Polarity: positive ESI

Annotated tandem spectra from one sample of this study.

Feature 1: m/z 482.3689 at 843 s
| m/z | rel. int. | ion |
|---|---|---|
| 103.039 | 100 | C4H7O3+ |
| 89.060 | 49 | C4H9O2+ |
| 103.075 | 24 | C5H11O2+ |
| 426.268 | 21 |  |
| 131.070 | 9 | C6H11O3+ |
| 87.044 | 8 | C4H7O2+ |
| 404.350 | 8 |  |
| 147.102 | 8 | C7H15O3+ |
| 85.101 | 8 | C6H13+ |
| 133.085 | 7 | C6H13O3+ |
| 426.183 | 6 |  |
| 206.025 | 5 |  |
| 113.120 | 5 |  |
| 205.904 | 5 |  |
| 80.082 | 4 |  |
| 158.051 | 4 |  |
C24H52NO8+; most likely C24H48O8 as [M+NH4]+. No structure assigned. Likely class: Carboxylic acids and derivatives. Confidence 0.96.
Candidates for C24H48O8 [M+NH4]+, with the chance of each: 3,6,9,12,15,18-Hexaoxatriacontanoic acid, CCCCCCCCCCCCOCCOCCOCCOCCOCCOCC(=O)O (0.51); other (0.49)

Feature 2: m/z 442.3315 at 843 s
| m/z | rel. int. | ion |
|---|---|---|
| 442.331 | 100 | C28H44NO3+ (precursor) |
| 198.149 | 87 | C11H20NO2+ |
| 152.143 | 22 | C10H18N+ |
| 386.269 | 15 | C24H36NO3+ loss of C4H8 |
| 286.216 | 7 | C19H28NO+ loss of C9H16O2 |
| 230.153 | 6 | C15H20NO+ |
| 96.081 | 5 | C6H10N+ |
| 330.204 | 4 |  |
| 414.335 | 1 |  |
| 313.253 | 1 |  |
Best ion formula, uncertain: C28H44NO3+. Confidence 0.78.

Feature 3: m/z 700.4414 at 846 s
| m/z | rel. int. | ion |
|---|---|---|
| 683.416 | 100 | C40H59O9+ loss of NH3 |
| 665.405 | 52 | C40H57O8+ loss of H2O + NH3 |
| 195.138 | 48 | C12H19O2+ |
| 609.343 | 46 |  |
| 625.373 | 27 | C37H53O8+ loss of C3H9NO |
| 97.065 | 22 | C6H9O+ |
| 125.096 | 22 | C8H13O+ |
| 149.133 | 16 | C11H17+ |
| 121.101 | 9 | C9H13+ |
| 107.085 | 9 | C8H11+ |
| 167.107 | 8 | C10H15O2+ |
| 127.075 | 8 | C7H11O2+ |
| 191.106 | 7 | C12H15O2+ |
| 111.080 | 5 | C7H11O+ |
| 447.349 | 3 |  |
| 329.173 | 3 |  |
| 177.091 | 3 |  |
| 109.101 | 3 |  |
| 124.088 | 3 |  |
| 189.126 | 3 |  |
| 523.304 | 3 |  |
| 175.112 | 3 |  |
Precursor ion composition C40H62NO9+; no structure assigned.
